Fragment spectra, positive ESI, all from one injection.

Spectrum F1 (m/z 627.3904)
    add_peak(135.0805, 100.0) = C9H11O+
    add_peak(107.0859, 73.8) = C8H11+
    add_peak(83.0498, 54.1) = C5H7O+
    add_peak(191.1432, 38.5) = C13H19O+
    add_peak(95.0860, 33.6) = C7H11+
    add_peak(95.0496, 32.3) = C6H7O+
    add_peak(93.0704, 29.3) = C7H9+
    add_peak(109.0651, 28.5) = C7H9O+
    add_peak(123.0807, 27.1) = C8H11O+
    add_peak(161.0961, 25.7) = C11H13O+
    add_peak(119.0857, 25.1) = C9H11+
    add_peak(121.1014, 23.7) = C9H13+
    add_peak(105.0703, 22.8) = C8H9+
    add_peak(133.1012, 21.1) = C10H13+
Result: Level 3: related to the [M+H]+ ion of carbenoxolone, CC1(C(=O)O)CCC2(C)CCC3(C)C(=CC(=O)C4C5(C)CCC(OC(=O)CCC(=O)O)C(C)(C)C5CCC43C)C2C1, with +C3H4O (+56.0262 Da). Likely C37H54O8, observed as [M+H]+. The formula is firmer than the structure. Retention 633 s.

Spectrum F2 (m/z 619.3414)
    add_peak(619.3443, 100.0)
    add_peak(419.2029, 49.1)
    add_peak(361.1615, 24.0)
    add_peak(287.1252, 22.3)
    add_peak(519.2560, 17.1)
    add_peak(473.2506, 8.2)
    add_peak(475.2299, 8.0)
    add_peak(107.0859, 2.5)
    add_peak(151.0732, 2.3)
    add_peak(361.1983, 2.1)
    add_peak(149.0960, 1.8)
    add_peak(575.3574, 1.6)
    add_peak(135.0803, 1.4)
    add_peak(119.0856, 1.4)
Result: Not annotated. Retention 639 s.

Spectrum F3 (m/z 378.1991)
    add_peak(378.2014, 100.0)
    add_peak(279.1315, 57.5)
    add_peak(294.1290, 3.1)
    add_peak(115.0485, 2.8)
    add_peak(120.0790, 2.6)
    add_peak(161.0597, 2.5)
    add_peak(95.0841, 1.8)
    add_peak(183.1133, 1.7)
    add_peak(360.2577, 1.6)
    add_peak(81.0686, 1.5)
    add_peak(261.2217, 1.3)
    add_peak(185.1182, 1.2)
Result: Not annotated. Retention 639 s.

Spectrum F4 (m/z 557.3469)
    add_peak(163.1117, 100.0) = C11H15O+
    add_peak(107.0859, 95.8) = C8H11+
    add_peak(135.0805, 89.0) = C9H11O+
    add_peak(95.0860, 65.0) = C7H11+
    add_peak(109.0651, 56.9) = C7H9O+
    add_peak(121.1014, 52.0) = C9H13+
    add_peak(93.0704, 51.9) = C7H9+
    add_peak(105.0703, 49.7) = C8H9+
    add_peak(119.0858, 46.5) = C9H11+
    add_peak(123.0807, 42.2) = C8H11O+
    add_peak(81.0705, 40.2) = C6H9+
    add_peak(109.1016, 36.5) = C8H13+
    add_peak(83.0497, 35.9) = C5H7O+
    add_peak(133.1013, 35.5) = C10H13+
Result: The ion is C33H49O7+. (p = 0.93). Retention 648 s.

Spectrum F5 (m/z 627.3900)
    add_peak(107.0859, 100.0) = C8H11+
    add_peak(135.0805, 98.2) = C9H11O+
    add_peak(93.0704, 57.7) = C7H9+
    add_peak(123.0807, 46.7) = C8H11O+
    add_peak(95.0860, 43.5) = C7H11+
    add_peak(109.0651, 39.3) = C7H9O+
    add_peak(79.0548, 36.3) = C6H7+
    add_peak(119.0858, 34.2) = C9H11+
    add_peak(91.0547, 33.2) = C7H7+
    add_peak(105.0703, 32.5) = C8H9+
    add_peak(133.1012, 31.3) = C10H13+
    add_peak(109.1015, 27.1) = C8H13+
    add_peak(81.0705, 26.4) = C6H9+
    add_peak(95.0497, 23.9) = C6H7O+
Result: Level 3: related to the [M+H]+ ion of carbenoxolone, CC1(C(=O)O)CCC2(C)CCC3(C)C(=CC(=O)C4C5(C)CCC(OC(=O)CCC(=O)O)C(C)(C)C5CCC43C)C2C1, with +C3H4O (+56.0262 Da). Ion C37H55O8+, neutral C37H54O8. The formula is firmer than the structure. Retention 650 s.

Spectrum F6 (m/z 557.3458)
    add_peak(163.1117, 100.0) = C11H15O+
    add_peak(107.0859, 82.7) = C8H11+
    add_peak(109.1015, 62.8) = C8H13+
    add_peak(83.0497, 62.4) = C5H7O+
    add_peak(95.0860, 54.7) = C7H11+
    add_peak(109.0651, 52.3) = C7H9O+
    add_peak(121.1014, 44.9) = C9H13+
    add_peak(135.0805, 44.5) = C9H11O+
    add_peak(93.0704, 42.6) = C7H9+
    add_peak(123.0806, 40.6) = C8H11O+
    add_peak(81.0705, 40.4) = C6H9+
    add_peak(119.0858, 40.4) = C9H11+
    add_peak(105.0702, 38.8) = C8H9+
    add_peak(149.0961, 32.4) = C10H13O+
Result: Level 3: related to the [M+H]+ ion of Alisol C monoacetate, CC(=O)OC(CC(C)C1=C2CC(O)C3C4(C)CCC(=O)C(C)(C)C4CCC3(C)C2(C)CC1=O)C1OC1(C)C, with +CO (+27.9949 Da). Formula C33H48O7, [M+H]+. The link is tentative. Retention 651 s.

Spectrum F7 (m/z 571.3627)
    add_peak(83.0497, 100.0) = C5H7O+
    add_peak(163.1116, 86.1) = C11H15O+
    add_peak(107.0858, 63.5) = C8H11+
    add_peak(95.0859, 51.2) = C7H11+
    add_peak(93.0703, 40.0) = C7H9+
    add_peak(165.1273, 36.1) = C11H17O+
    add_peak(161.0959, 35.7) = C11H13O+
    add_peak(119.0857, 34.4) = C9H11+
    add_peak(123.0805, 34.2) = C8H11O+
    add_peak(109.0650, 33.2) = C7H9O+
    add_peak(95.0495, 31.8) = C6H7O+
    add_peak(135.0804, 31.3) = C9H11O+
    add_peak(105.0702, 27.7) = C8H9+
    add_peak(81.0704, 26.4) = C6H9+
Result: Likely formula C34H50O7 ([M+H]+, ion C34H51O7+). (p = 0.99). Retention 652 s.
Chance of each structure for C34H50O7 [M+H]+: carbenoxolone, CC1(C(=O)O)CCC2(C)CCC3(C)C(=CC(=O)C4C5(C)CCC(OC(=O)CCC(=O)O)C(C)(C)C5CCC43C)C2C1 (0.19) | not listed (0.81)

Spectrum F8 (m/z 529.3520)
    add_peak(185.1172, 100.0) = C10H17O3+
    add_peak(139.1117, 66.2) = C9H15O+
    add_peak(135.0804, 36.7) = C9H11O+
    add_peak(107.0858, 32.2) = C8H11+
    add_peak(121.1013, 24.4) = C9H13+
    add_peak(109.0651, 24.3) = C7H9O+
    add_peak(125.0962, 20.5) = C8H13O+
    add_peak(167.1066, 20.0) = C10H15O2+
    add_peak(111.0807, 13.6) = C7H11O+
    add_peak(81.0704, 13.0) = C6H9+
    add_peak(95.0859, 12.9) = C7H11+
    add_peak(511.3424, 11.9) = C32H47O5+ (loss of H2O)
    add_peak(93.0703, 10.8) = C7H9+
    add_peak(119.0857, 9.5) = C9H11+
Result: The ion is C32H49O6+. (p = 0.97). Retention 652 s.

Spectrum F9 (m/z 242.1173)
    add_peak(182.0963, 100.0) = C13H12N+ (loss of C2H4O2)
    add_peak(242.1172, 45.6) = precursor
    add_peak(81.0340, 21.5) = C5H5O+
    add_peak(165.0698, 18.2) = C13H9+ (loss of C2H7NO2)
    add_peak(180.0806, 14.1) = C13H10N+ (loss of C2H6O2)
    add_peak(167.0728, 4.1)
    add_peak(115.0543, 3.4)
    add_peak(224.1068, 2.7)
    add_peak(200.2007, 2.4)
    add_peak(174.0911, 2.1)
Result: The ion is C15H16NO2+. (p = 1.00). Retention 653 s.

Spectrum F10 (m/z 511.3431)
    add_peak(185.1172, 100.0) = C10H17O3+
    add_peak(139.1117, 57.7) = C9H15O+
    add_peak(135.0804, 41.4) = C9H11O+
    add_peak(107.0858, 35.0) = C8H11+
    add_peak(121.1013, 21.4) = C9H13+
    add_peak(167.1066, 19.0) = C10H15O2+
    add_peak(366.1571, 18.5)
    add_peak(125.0962, 18.2) = C8H13O+
    add_peak(182.0812, 14.3)
    add_peak(109.0651, 12.7) = C7H9O+
    add_peak(163.1117, 11.7) = C11H15O+
    add_peak(95.0860, 11.4) = C7H11+
    add_peak(347.2212, 10.7) = C21H31O4+
    add_peak(105.0703, 9.7) = C8H9+
Result: The ion is C32H47O5+. (p = 1.00). Retention 655 s.

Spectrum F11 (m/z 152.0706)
    add_peak(124.0758, 100.0) = C7H10NO+ (loss of CO)
    add_peak(120.0446, 41.7) = C7H6NO+ (loss of CH4O)
    add_peak(152.0705, 41.5) = precursor
    add_peak(138.0549, 31.5) = C7H8NO2+ (loss of CH2)
    add_peak(109.0525, 11.6) = C6H7NO+•
    add_peak(110.0603, 9.1) = C6H8NO+ (loss of C2H2O)
    add_peak(134.0600, 7.8) = C8H8NO+ (loss of H2O)
    add_peak(108.0447, 7.8) = C6H6NO+ (loss of C2H4O)
    add_peak(92.0499, 6.5) = C6H6N+ (loss of C2H4O2)
    add_peak(94.0656, 5.4) = C6H8N+ (loss of C2H2O2)
    add_peak(93.0577, 4.2)
    add_peak(96.0813, 3.5)
    add_peak(79.0548, 3.3)
    add_peak(106.0655, 3.0)
Result: The ion is C8H10NO2+. (p = 1.00). Retention 658 s.

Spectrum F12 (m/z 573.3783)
    add_peak(107.0859, 100.0) = C8H11+
    add_peak(135.0805, 94.4) = C9H11O+
    add_peak(109.1015, 65.8) = C8H13+
    add_peak(121.1014, 52.5) = C9H13+
    add_peak(109.0651, 52.2) = C7H9O+
    add_peak(95.0860, 50.5) = C7H11+
    add_peak(93.0704, 47.8) = C7H9+
    add_peak(137.0961, 46.7) = C9H13O+
    add_peak(149.0961, 45.0) = C10H13O+
    add_peak(119.0857, 40.9) = C9H11+
    add_peak(133.1012, 35.7) = C10H13+
    add_peak(95.0496, 35.1)
    add_peak(105.0702, 33.4) = C8H9+
    add_peak(81.0705, 33.1) = C6H9+
Result: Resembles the [M+H-H2O]+ spectrum of alisol A 24-acetate (CC(=O)OC(C(O)CC(C)C1=C2CC(O)C3C4(C)CCC(=O)C(C)(C)C4CCC3(C)C2(C)CC1)C(C)(C)O, m/z 515.3731); the precursor differs by +C2H2O2. Ion formula C34H53O7+. The link is tentative. Retention 666 s.

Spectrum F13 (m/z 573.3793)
    add_peak(107.0858, 100.0) = C8H11+
    add_peak(135.0804, 89.3) = C9H11O+
    add_peak(109.1014, 64.3) = C8H13+
    add_peak(121.1013, 52.1) = C9H13+
    add_peak(95.0859, 49.9) = C7H11+
    add_peak(137.0960, 47.4) = C9H13O+
    add_peak(149.0961, 45.8) = C10H13O+
    add_peak(109.0650, 44.0) = C7H9O+
    add_peak(93.0703, 42.8) = C7H9+
    add_peak(119.0857, 40.5) = C9H11+
    add_peak(133.1012, 29.5) = C10H13+
    add_peak(105.0702, 29.4) = C8H9+
    add_peak(159.1167, 28.8) = C12H15+
    add_peak(147.1167, 26.2) = C11H15+
Result: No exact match. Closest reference: alisol A 24-acetate, CC(=O)OC(C(O)CC(C)C1=C2CC(O)C3C4(C)CCC(=O)C(C)(C)C4CCC3(C)C2(C)CC1)C(C)(C)O ([M+H-H2O]+ 515.3731), shifted by +58.0055 (+C2H2O2). That gives C34H53O7+. The formula is firmer than the structure. Retention 667 s.

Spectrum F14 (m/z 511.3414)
    add_peak(185.1173, 100.0) = C10H17O3+
    add_peak(139.1118, 73.5) = C9H15O+
    add_peak(107.0859, 71.4) = C8H11+
    add_peak(186.1206, 71.3)
    add_peak(135.0805, 64.0) = C9H11O+
    add_peak(140.1151, 44.0)
    add_peak(121.1014, 41.8) = C9H13+
    add_peak(95.0860, 37.8) = C7H11+
    add_peak(136.0838, 30.8)
    add_peak(81.0705, 30.8) = C6H9+
    add_peak(125.0963, 30.7) = C8H13O+
    add_peak(109.0652, 29.7) = C7H9O+
    add_peak(105.0703, 28.6) = C8H9+
    add_peak(187.1242, 26.0)
Result: The ion is C32H47O5+. (p = 1.00). Retention 673 s.

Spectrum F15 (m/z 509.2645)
    add_peak(473.2433, 100.0) = C29H33N2O4+ (loss of 2 H2O)
    add_peak(491.2539, 69.5) = C29H35N2O5+ (loss of H2O)
    add_peak(139.0865, 44.6) = C7H11N2O+
    add_peak(183.0766, 40.5) = C8H11N2O3+
    add_peak(455.2326, 28.3) = C29H31N2O3+ (loss of 3 H2O)
    add_peak(122.0602, 23.7) = C7H8NO+
    add_peak(275.1429, 19.2)
    add_peak(164.0705, 17.1) = C9H10NO2+
    add_peak(140.0706, 12.7) = C7H10NO2+
    add_peak(97.0765, 11.1) = C5H9N2+
    add_peak(251.1430, 10.6) = C18H19O+
    add_peak(193.0979, 10.3) = C10H13N2O2+
    add_peak(91.0547, 9.9) = C7H7+
    add_peak(247.1477, 9.8)
Result: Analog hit: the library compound | CC(=O)C1C(C)CC2C1C=CC1C3CC=CC(=O)NCCCc4[nH]c(O)c(c4O)C(=O)C=CC3CC12 | [M+H]+ | delta +15.9949 | +O. Ion C29H37N2O6+, neutral C29H36N2O6. The scaffold is a hypothesis. Retention 675 s.

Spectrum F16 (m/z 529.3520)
    add_peak(185.1173, 100.0) = C10H17O3+
    add_peak(139.1117, 57.2) = C9H15O+
    add_peak(135.0805, 51.6) = C9H11O+
    add_peak(107.0859, 42.0) = C8H11+
    add_peak(109.0651, 27.1) = C7H9O+
    add_peak(121.1014, 25.7) = C9H13+
    add_peak(529.3582, 24.6) = precursor
    add_peak(125.0962, 19.0) = C8H13O+
    add_peak(95.0860, 16.7) = C7H11+
    add_peak(167.1067, 16.7) = C10H15O2+
    add_peak(93.0703, 14.4) = C7H9+
    add_peak(105.0702, 14.1) = C8H9+
    add_peak(119.0857, 13.3) = C9H11+
    add_peak(81.0696, 13.1) = C6H9+
Result: The ion is C32H49O6+. (p = 0.97). Retention 676 s.

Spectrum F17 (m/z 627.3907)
    add_peak(135.0806, 100.0) = C9H11O+
    add_peak(107.0859, 91.5) = C8H11+
    add_peak(93.0704, 53.9) = C7H9+
    add_peak(487.1864, 53.5)
    add_peak(109.0652, 52.9) = C7H9O+
    add_peak(95.0860, 49.5) = C7H11+
    add_peak(123.0807, 46.3) = C8H11O+
    add_peak(119.0858, 41.8) = C9H11+
    add_peak(105.0703, 38.5) = C8H9+
    add_peak(81.0705, 34.8) = C6H9+
    add_peak(109.1015, 34.4) = C8H13+
    add_peak(121.1015, 32.6) = C9H13+
    add_peak(83.0498, 31.3) = C5H7O+
    add_peak(133.1014, 31.1) = C10H13+
Result: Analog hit: carbenoxolone | CC1(C(=O)O)CCC2(C)CCC3(C)C(=CC(=O)C4C5(C)CCC(OC(=O)CCC(=O)O)C(C)(C)C5CCC43C)C2C1 | [M+H]+ | delta +56.0262 | +C3H4O. Ion C37H55O8+, neutral C37H54O8. The scaffold is a hypothesis. Retention 683 s.

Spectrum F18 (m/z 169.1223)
    add_peak(81.0705, 100.0) = C6H9+ (loss of C4H8O2)
    add_peak(123.1170, 42.2) = C9H15+ (loss of CH2O2)
    add_peak(109.1015, 28.4) = C8H13+ (loss of C2H4O2)
    add_peak(95.0860, 16.4) = C7H11+ (loss of C3H6O2)
    add_peak(109.0651, 14.2) = C7H9O+ (loss of C3H8O)
    add_peak(95.0496, 13.6) = C6H7O+ (loss of C4H10O)
    add_peak(133.1012, 11.1) = C10H13+ (loss of 2 H2O)
    add_peak(79.0549, 10.4) = C6H7+ (loss of C4H10O2)
    add_peak(151.1118, 10.2) = C10H15O+ (loss of H2O)
    add_peak(107.0859, 9.7) = C8H11+ (loss of C2H6O2)
    add_peak(81.0341, 8.7) = C5H5O+ (loss of C5H12O)
    add_peak(105.0702, 7.8) = C8H9+ (loss of C2H8O2)
    add_peak(71.0498, 7.2) = C4H7O+ (loss of C6H10O)
    add_peak(93.0704, 7.1) = C7H9+ (loss of C3H8O2)
Result: The ion is C10H17O2+. (p = 1.00). Retention 688 s.

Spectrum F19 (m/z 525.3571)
    add_peak(199.1328, 100.0) = C11H19O3+
    add_peak(135.0805, 56.7) = C9H11O+
    add_peak(107.0859, 55.5) = C8H11+
    add_peak(153.1275, 40.7) = C10H17O+
    add_peak(95.0860, 32.2) = C7H11+
    add_peak(367.1653, 25.8)
    add_peak(125.0963, 25.2) = C8H13O+
    add_peak(93.0704, 24.8) = C7H9+
    add_peak(121.1014, 24.2) = C9H13+
    add_peak(119.0858, 24.1) = C9H11+
    add_peak(133.1013, 23.7) = C10H13+
    add_peak(163.1118, 23.2) = C11H15O+
    add_peak(105.0703, 22.2) = C8H9+
    add_peak(109.0652, 22.0) = C7H9O+
Result: The ion is C33H49O5+. (p = 0.99). Retention 689 s.

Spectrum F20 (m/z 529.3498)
    add_peak(172.0604, 100.0) = C7H10NO4+
    add_peak(154.0499, 95.5) = C7H8NO3+
    add_peak(322.2740, 47.5) = C20H36NO2+
    add_peak(185.1173, 45.5) = C10H17O3+
    add_peak(511.3389, 45.0) = C27H47N2O7+ (loss of H2O)
    add_peak(139.1117, 30.4) = C9H15O+
    add_peak(100.0397, 27.4) = C4H6NO2+
    add_peak(529.3549, 26.8) = precursor
    add_peak(135.0805, 18.9) = C9H11O+
    add_peak(107.0859, 18.1) = C8H11+
    add_peak(340.2847, 18.0) = C20H38NO3+
    add_peak(493.3281, 16.9) = C27H45N2O6+ (loss of 2 H2O)
    add_peak(126.0552, 15.4) = C6H8NO2+
    add_peak(121.1014, 14.1) = C9H13+
Result: Likely formula C27H48N2O8 ([M+H]+, ion C27H49N2O8+). Class: Carboxylic acids and derivatives. (p = 0.94). Retention 691 s.

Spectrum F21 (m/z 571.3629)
    add_peak(107.0859, 100.0) = C8H11+
    add_peak(95.0860, 89.4) = C7H11+
    add_peak(83.0497, 75.0) = C5H7O+
    add_peak(109.0651, 68.8) = C7H9O+
    add_peak(163.1118, 68.3) = C11H15O+
    add_peak(119.0857, 66.9) = C9H11+
    add_peak(93.0704, 60.3) = C7H9+
    add_peak(135.0805, 59.6) = C9H11O+
    add_peak(137.0961, 56.4) = C9H13O+
    add_peak(81.0705, 55.7) = C6H9+
    add_peak(123.0807, 53.3) = C8H11O+
    add_peak(105.0702, 51.3) = C8H9+
    add_peak(161.0961, 48.0) = C11H13O+
    add_peak(121.1014, 47.4) = C9H13+
Result: The ion is C34H51O7+. (p = 1.00). Retention 692 s.

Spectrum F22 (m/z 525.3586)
    add_peak(199.1328, 100.0) = C11H19O3+
    add_peak(107.0859, 57.2) = C8H11+
    add_peak(135.0805, 54.6) = C9H11O+
    add_peak(153.1274, 42.0) = C10H17O+
    add_peak(95.0860, 30.6) = C7H11+
    add_peak(135.1168, 25.6) = C10H15+
    add_peak(163.1117, 23.4) = C11H15O+
    add_peak(105.0703, 21.3) = C8H9+
    add_peak(93.0703, 20.8) = C7H9+
    add_peak(121.1014, 20.2) = C9H13+
    add_peak(119.0857, 19.5) = C9H11+
    add_peak(181.1222, 19.3) = C11H17O2+
    add_peak(109.0651, 17.7) = C7H9O+
    add_peak(133.1013, 16.7) = C10H13+
Result: The ion is C33H49O5+. (p = 0.99). Retention 693 s.

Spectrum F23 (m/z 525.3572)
    add_peak(199.1328, 100.0) = C11H19O3+
    add_peak(135.0805, 49.7) = C9H11O+
    add_peak(107.0859, 46.6) = C8H11+
    add_peak(153.1273, 42.9) = C10H17O+
    add_peak(95.0860, 25.9) = C7H11+
    add_peak(135.1168, 22.0) = C10H15+
    add_peak(121.1014, 19.7) = C9H13+
    add_peak(181.1222, 19.3) = C11H17O2+
    add_peak(105.0702, 18.9) = C8H9+
    add_peak(109.0651, 17.8) = C7H9O+
    add_peak(163.1117, 17.4) = C11H15O+
    add_peak(93.0704, 16.7) = C7H9+
    add_peak(119.0857, 16.1) = C9H11+
    add_peak(139.1117, 15.9) = C9H15O+
Result: The ion is C33H49O5+. (p = 0.99). Retention 694 s.

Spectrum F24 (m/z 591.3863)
    add_peak(591.3867, 100.0) = precursor
    add_peak(291.1564, 34.6) = C15H24NaO4+
    add_peak(391.2452, 27.4) = C21H36NaO5+
    add_peak(491.2976, 22.2) = C26H44NaO7+
    add_peak(233.1147, 13.0) = C12H18NaO3+
    add_peak(333.2033, 11.9) = C18H30NaO4+
    add_peak(151.0730, 10.4) = C7H12NaO2+
    add_peak(345.2033, 9.2) = C19H30NaO4+
    add_peak(445.2923, 7.3) = C25H42NaO5+
    add_peak(223.1302, 5.4) = C11H20NaO3+
    add_peak(135.0805, 1.8) = C9H11O+
    add_peak(107.0859, 1.7) = C8H11+
    add_peak(463.3023, 1.7) = C25H44NaO6+
    add_peak(363.2141, 1.3)
Result: Likely formula C32H56O8 ([M+Na]+, ion C32H56NaO8+). (p = 0.98). Retention 695 s.

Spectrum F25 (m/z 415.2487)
    add_peak(119.0857, 100.0) = C9H11+
    add_peak(161.0960, 76.2) = C11H13O+
    add_peak(95.0496, 45.9) = C6H7O+
    add_peak(133.1012, 36.1) = C10H13+
    add_peak(105.0702, 33.0) = C8H9+
    add_peak(109.0651, 31.3) = C7H9O+
    add_peak(95.0860, 29.5) = C7H11+
    add_peak(107.0858, 27.2) = C8H11+
    add_peak(93.0703, 26.3) = C7H9+
    add_peak(123.0806, 25.0) = C8H11O+
    add_peak(121.0649, 24.8) = C8H9O+
    add_peak(219.1378, 23.3) = C14H19O2+
    add_peak(143.0855, 22.3) = C11H11+
    add_peak(91.0547, 19.0) = C7H7+
Result: The ion is C25H35O5+. (p = 0.98). Retention 696 s.

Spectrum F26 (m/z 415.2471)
    add_peak(119.0857, 100.0) = C9H11+
    add_peak(161.0960, 84.5) = C11H13O+
    add_peak(95.0496, 53.1) = C6H7O+
    add_peak(133.1012, 40.6) = C10H13+
    add_peak(105.0702, 36.6) = C8H9+
    add_peak(109.0651, 33.1) = C7H9O+
    add_peak(107.0858, 32.4) = C8H11+
    add_peak(95.0859, 30.0) = C7H11+
    add_peak(93.0703, 29.7) = C7H9+
    add_peak(123.0806, 28.6) = C8H11O+
    add_peak(121.0649, 27.1) = C8H9O+
    add_peak(219.1378, 27.0) = C14H19O2+
    add_peak(143.0854, 24.0) = C11H11+
    add_peak(81.0704, 20.8) = C6H9+
Result: The ion is C25H35O5+. (p = 0.98). Retention 696 s.

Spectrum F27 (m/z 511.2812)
    add_peak(475.2587, 100.0) = C29H35N2O4+ (loss of 2 H2O)
    add_peak(493.2690, 72.7) = C29H37N2O5+ (loss of H2O)
    add_peak(139.0865, 46.5) = C7H11N2O+
    add_peak(183.0765, 39.4) = C8H11N2O3+
    add_peak(457.2480, 28.3) = C29H33N2O3+ (loss of 3 H2O)
    add_peak(122.0601, 25.0) = C7H8NO+
    add_peak(277.1584, 20.1) = C20H21O+
    add_peak(164.0705, 16.5) = C9H10NO2+
    add_peak(140.0705, 16.1) = C7H10NO2+
    add_peak(97.0764, 13.4) = C5H9N2+
    add_peak(70.0658, 12.7) = C4H8N+
    add_peak(107.0858, 12.3) = C8H11+
    add_peak(121.1013, 11.6) = C9H13+
    add_peak(253.1582, 11.5) = C18H21O+
Result: Likely formula C29H38N2O6 ([M+H]+, ion C29H39N2O6+). (p = 1.00). Retention 696 s.

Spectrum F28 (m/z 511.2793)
    add_peak(475.2590, 100.0) = C29H35N2O4+ (loss of 2 H2O)
    add_peak(493.2693, 70.2) = C29H37N2O5+ (loss of H2O)
    add_peak(139.0865, 44.4) = C7H11N2O+
    add_peak(183.0766, 37.0) = C8H11N2O3+
    add_peak(457.2483, 28.8) = C29H33N2O3+ (loss of 3 H2O)
    add_peak(122.0602, 21.9) = C7H8NO+
    add_peak(277.1587, 19.4) = C20H21O+
    add_peak(164.0705, 14.5) = C9H10NO2+
    add_peak(140.0706, 11.7) = C7H10NO2+
    add_peak(97.0764, 11.3) = C5H9N2+
    add_peak(253.1586, 10.4) = C18H21O+
    add_peak(267.1742, 10.2) = C19H23O+
    add_peak(70.0658, 9.5) = C4H8N+
    add_peak(193.0984, 9.3) = C10H13N2O2+
Result: Likely formula C29H38N2O6 ([M+H]+, ion C29H39N2O6+). (p = 1.00). Retention 697 s.

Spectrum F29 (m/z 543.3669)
    add_peak(199.1328, 100.0) = C11H19O3+
    add_peak(153.1273, 49.2) = C10H17O+
    add_peak(107.0859, 35.7) = C8H11+
    add_peak(135.0805, 35.4) = C9H11O+
    add_peak(125.0962, 26.8) = C8H13O+
    add_peak(388.1391, 22.4)
    add_peak(109.0651, 18.8) = C7H9O+
    add_peak(95.0860, 15.7) = C7H11+
    add_peak(81.0705, 14.1) = C6H9+
    add_peak(93.0704, 13.3) = C7H9+
    add_peak(135.1168, 13.1) = C10H15+
    add_peak(109.1015, 12.6) = C8H13+
    add_peak(119.0857, 11.6) = C9H11+
    add_peak(181.1222, 11.5) = C11H17O2+
Result: The ion is C33H51O6+. (p = 1.00). Retention 699 s.

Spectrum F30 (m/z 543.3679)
    add_peak(199.1328, 100.0) = C11H19O3+
    add_peak(153.1274, 48.8) = C10H17O+
    add_peak(135.0805, 34.6) = C9H11O+
    add_peak(107.0859, 29.0) = C8H11+
    add_peak(125.0962, 24.8) = C8H13O+
    add_peak(109.0651, 17.0) = C7H9O+
    add_peak(81.0705, 12.7) = C6H9+
    add_peak(135.1169, 11.9) = C10H15+
    add_peak(181.1222, 11.6) = C11H17O2+
    add_peak(95.0860, 11.4) = C7H11+
    add_peak(93.0704, 10.0) = C7H9+
    add_peak(109.1015, 9.5) = C8H13+
    add_peak(525.3586, 9.5) = C33H49O5+ (loss of H2O)
    add_peak(123.0806, 9.2) = C8H11O+
Result: The ion is C33H51O6+. (p = 1.00). Retention 701 s.

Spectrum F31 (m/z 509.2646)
    add_peak(491.2536, 100.0) = C29H35N2O5+ (loss of H2O)
    add_peak(418.2008, 86.9) = C26H28NO4+ (loss of C3H9NO2)
    add_peak(107.0858, 56.0) = C8H11+
    add_peak(121.1013, 49.6) = C9H13+
    add_peak(93.0703, 42.5) = C7H9+
    add_peak(277.1583, 40.6) = C20H21O+
    add_peak(400.1898, 37.5) = C23H28O6+•
    add_peak(105.0702, 36.6) = C8H9+
    add_peak(319.1688, 36.6) = C22H23O2+
    add_peak(473.2430, 35.4) = C29H33N2O4+ (loss of 2 H2O)
    add_peak(154.0498, 35.1) = C7H8NO3+
    add_peak(100.0397, 35.0) = C4H6NO2+
    add_peak(350.1749, 34.5) = C22H24NO3+
    add_peak(390.2059, 34.1) = C25H28NO3+
Result: The ion is C29H37N2O6+. (p = 0.94). Retention 710 s.

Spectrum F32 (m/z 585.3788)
    add_peak(135.0804, 100.0) = C9H11O+
    add_peak(107.0859, 84.2) = C8H11+
    add_peak(121.1014, 41.7) = C9H13+
    add_peak(109.0651, 41.6) = C7H9O+
    add_peak(223.1324, 37.5) = C13H19O3+
    add_peak(95.0859, 35.7) = C7H11+
    add_peak(119.0857, 34.1) = C9H11+
    add_peak(93.0703, 30.9) = C7H9+
    add_peak(81.0704, 28.7) = C6H9+
    add_peak(105.0702, 27.8) = C8H9+
    add_peak(159.1168, 26.8) = C12H15+
    add_peak(109.1015, 25.2) = C8H13+
    add_peak(123.0806, 24.2) = C8H11O+
    add_peak(149.0961, 23.0) = C10H13O+
Result: The ion is C35H53O7+. (p = 0.98). Retention 712 s.

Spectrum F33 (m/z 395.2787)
    add_peak(377.2684, 100.0) = C23H37O4+ (loss of H2O)
    add_peak(359.2578, 83.3) = C23H35O3+ (loss of 2 H2O)
    add_peak(81.0705, 32.0) = C6H9+
    add_peak(159.1168, 28.0) = C12H15+
    add_peak(341.2472, 27.5) = C23H33O2+ (loss of 3 H2O)
    add_peak(95.0860, 24.9) = C7H11+
    add_peak(145.1012, 24.6) = C11H13+
    add_peak(107.0858, 23.8) = C8H11+
    add_peak(93.0703, 19.0) = C7H9+
    add_peak(121.1014, 18.6) = C9H13+
    add_peak(105.0702, 17.7) = C8H9+
    add_peak(109.0651, 17.6) = C7H9O+
    add_peak(139.0753, 15.9) = C8H11O2+
    add_peak(119.0857, 15.6) = C9H11+
Result: Ion formula probably C23H39O5+. (p = 0.64). Retention 714 s.

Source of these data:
Species: Streptomyces scabies
MS platform: Q Exactive
Medium: MYM
Extract: methanol
Genotype: knockout
Title: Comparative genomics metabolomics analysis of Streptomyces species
